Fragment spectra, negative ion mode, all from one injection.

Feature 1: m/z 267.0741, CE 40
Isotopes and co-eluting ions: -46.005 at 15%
(80.9698 | 19)
(98.0913 | 14)
(135.0314 | 100) <C5H3N4O- (C5H8O4 lost)>
(251.1361 | 15)
(267.0754 | 35) <precursor>
Annotation?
Ion formula C10H11N4O5-; adduct and structure open. Retention 231 s.

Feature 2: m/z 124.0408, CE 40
(66.0351 | 43) <C4H4N- (C2H2O2 lost)>
(94.0302 | 89) <C5H4NO- (CH2O lost)>
(96.0457 | 29) <C5H6NO- (CO lost)>
(124.0407 | 100) <precursor>
What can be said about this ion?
Ion formula C6H6NO2-; adduct and structure open. Retention 173 s.

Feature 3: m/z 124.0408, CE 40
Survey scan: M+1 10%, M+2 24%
(53.0108 | 19)
(66.0352 | 32) <C4H4N- (C2H2O2 lost)>
(94.0303 | 100) <C5H4NO- (CH2O lost)>
(124.0408 | 50) <precursor>
Best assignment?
Ion formula C6H6NO2-; adduct and structure open. Retention 225 s.

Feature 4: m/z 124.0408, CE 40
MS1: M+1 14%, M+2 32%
(66.0352 | 36) <C4H4N- (C2H2O2 lost)>
(94.0299 | 100) <C5H4NO- (CH2O lost)>
(96.0460 | 25) <C5H6NO- (CO lost)>
(124.0409 | 50) <precursor>
Identity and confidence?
Ion formula C6H6NO2-; adduct and structure open. Likely class: Organooxygen compounds. Retention 183 s.

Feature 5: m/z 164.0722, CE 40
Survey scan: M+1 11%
(59.0139 | 5) <C2H3O2- acetate or sugar cross-ring ion>
(59.0619 | 3)
(72.0094 | 37) <C2H2NO2- (C7H8 lost)>
(117.9286 | 5)
(118.9254 | 6)
(119.9248 | 13)
(143.9259 | 11)
(147.0455 | 100) <C9H7O2- (NH3 lost)>
(164.0719 | 40) <precursor>
Best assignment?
C9H11NO2, seen as [M-H]-; assigned to Phenylalanine, NC(Cc1ccccc1)C(=O)O. Likely class: Carboxylic acids and derivatives. Retention 273 s.
Structure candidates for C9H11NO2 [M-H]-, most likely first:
Phenylalanine, NC(Cc1ccccc1)C(=O)O, p=94%
none of these, p=6%

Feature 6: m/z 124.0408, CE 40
(66.0350 | 52) <C4H4N- (C2H2O2 lost)>
(75.9160 | 23)
(94.0300 | 100) <C5H4NO- (CH2O lost)>
(106.0942 | 23)
(124.0407 | 84) <precursor>
Annotation?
Ion formula C6H6NO2-; adduct and structure open. Retention 193 s.

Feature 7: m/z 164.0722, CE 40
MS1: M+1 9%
(72.0093 | 39) <C2H2NO2- (C7H8 lost)>
(91.0555 | 2)
(117.9290 | 3)
(119.9246 | 4)
(143.9256 | 4)
(147.0457 | 100) <C9H7O2- (NH3 lost)>
(148.0486 | 2)
(164.0722 | 54) <precursor>
What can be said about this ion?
C9H11NO2, seen as [M-H]-; assigned to Phenylalanine, NC(Cc1ccccc1)C(=O)O. Likely class: Carboxylic acids and derivatives. Retention 294 s.
Structure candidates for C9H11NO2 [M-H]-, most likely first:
Phenylalanine, NC(Cc1ccccc1)C(=O)O, p=96%
none of these, p=4%

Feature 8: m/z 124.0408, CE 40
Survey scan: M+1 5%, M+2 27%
(66.0350 | 37) <C4H4N- (C2H2O2 lost)>
(90.9732 | 23)
(94.0300 | 100) <C5H4NO- (CH2O lost)>
(124.0406 | 61) <precursor>
Annotation?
Ion formula C6H6NO2-; adduct and structure open. Retention 235 s.

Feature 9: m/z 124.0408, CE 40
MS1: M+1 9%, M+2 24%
(58.0619 | 21)
(66.0351 | 34) <C4H4N- (C2H2O2 lost)>
(94.0302 | 100) <C5H4NO- (CH2O lost)>
(103.8663 | 21)
(124.0403 | 52) <precursor>
What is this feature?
Ion formula C6H6NO2-; adduct and structure open. Retention 328 s.

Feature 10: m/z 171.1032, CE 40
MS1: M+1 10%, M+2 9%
(110.8810 | 4)
(125.0980 | 6) <C8H13O- (CH2O2 lost)>
(127.1136 | 7) <C8H15O- (CO2 lost)>
(150.8307 | 5)
(171.1030 | 100) <precursor>
Annotation?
Ion formula C9H15O3-; adduct and structure open. Retention 333 s.

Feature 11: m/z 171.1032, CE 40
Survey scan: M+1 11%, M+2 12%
(125.0982 | 5) <C8H13O- (CH2O2 lost)>
(127.1131 | 9) <C8H15O- (CO2 lost)>
(171.1032 | 100) <precursor>
Best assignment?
Ion formula C9H15O3-; adduct and structure open. Retention 303 s.

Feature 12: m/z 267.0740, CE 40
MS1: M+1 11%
(92.0257 | 7) <C4H2N3- (C6H9NO5 lost)>
(135.0316 | 100) <C5H3N4O- (C5H8O4 lost)>
(172.9516 | 4)
(225.8312 | 5)
(267.0742 | 47) <precursor>
What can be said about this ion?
C10H11N4O5-; most likely C10H12N4O5 as [M-H]-. No structure assigned. Retention 221 s.
Structure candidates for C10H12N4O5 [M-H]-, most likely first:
Inosine, O=c1nc[nH]c2c1ncn2C1OC(CO)C(O)C1O, p=21%
Allopurinol riboside, OCC1OC(n2ncc3c(O)ncnc32)C(O)C1O, p=8%
2-(6-hydroxypurin-9-yl)oxane-3,4,5-triol, Oc1ncnc2c1ncn2C1OCC(O)C(O)C1O, p=3%
none of these, p=68%

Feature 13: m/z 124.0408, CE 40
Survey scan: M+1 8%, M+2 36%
(66.0351 | 34) <C4H4N- (C2H2O2 lost)>
(73.0758 | 24)
(94.0303 | 100) <C5H4NO- (CH2O lost)>
(96.0457 | 26) <C5H6NO- (CO lost)>
(124.0405 | 65) <precursor>
Best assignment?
Ion formula C6H6NO2-; adduct and structure open. Retention 349 s.

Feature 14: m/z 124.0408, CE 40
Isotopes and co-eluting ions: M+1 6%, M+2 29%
(66.0349 | 39) <C4H4N- (C2H2O2 lost)>
(94.0305 | 100) <C5H4NO- (CH2O lost)>
(120.1458 | 21)
(124.0404 | 62) <precursor>
Annotation?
Ion formula C6H6NO2-; adduct and structure open. Retention 204 s.

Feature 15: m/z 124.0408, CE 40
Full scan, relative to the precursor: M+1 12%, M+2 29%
(66.0351 | 40) <C4H4N- (C2H2O2 lost)>
(78.0344 | 24) <C5H4N- (CH2O2 lost)>
(94.0300 | 100) <C5H4NO- (CH2O lost)>
(121.1322 | 19)
(124.0407 | 74) <precursor>
Annotation?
Ion formula C6H6NO2-; adduct and structure open. Likely class: Organooxygen compounds. Retention 266 s.

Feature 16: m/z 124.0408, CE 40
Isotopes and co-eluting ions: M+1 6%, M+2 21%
(66.0349 | 53) <C4H4N- (C2H2O2 lost)>
(94.0300 | 100) <C5H4NO- (CH2O lost)>
(96.0457 | 23) <C5H6NO- (CO lost)>
(117.9221 | 19)
(124.0410 | 73) <precursor>
What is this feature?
Ion formula C6H6NO2-; adduct and structure open. Likely class: Organooxygen compounds. Retention 214 s.

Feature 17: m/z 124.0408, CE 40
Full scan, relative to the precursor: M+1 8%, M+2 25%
(66.0351 | 26) <C4H4N- (C2H2O2 lost)>
(80.9455 | 27)
(94.0301 | 100) <C5H4NO- (CH2O lost)>
(103.1125 | 27)
(124.0411 | 49) <precursor>
What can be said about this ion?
Ion formula C6H6NO2-; adduct and structure open. Retention 277 s.

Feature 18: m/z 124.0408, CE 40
(66.0351 | 31) <C4H4N- (C2H2O2 lost)>
(90.8807 | 22)
(94.0300 | 100) <C5H4NO- (CH2O lost)>
(96.0456 | 22) <C5H6NO- (CO lost)>
(124.0405 | 58) <precursor>
What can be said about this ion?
Ion formula C6H6NO2-; adduct and structure open. Likely class: Organooxygen compounds. Retention 318 s.

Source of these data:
Source: Mus musculus
Mass spectrometer: Thermo Q Exactive HF hybrid Orbitrap
Preparation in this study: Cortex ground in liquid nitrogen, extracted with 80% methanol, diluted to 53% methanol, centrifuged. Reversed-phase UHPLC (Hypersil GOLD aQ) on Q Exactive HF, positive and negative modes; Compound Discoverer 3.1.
Strain: C57 (wild-type control for Shank3b)
Material: anterior cingulate cortex
Genotype: wild type
Sample: chromatography: Reversed phase; Thermo Hypersil GOLD aQ (100 x 2.1mm,1.9um)
Data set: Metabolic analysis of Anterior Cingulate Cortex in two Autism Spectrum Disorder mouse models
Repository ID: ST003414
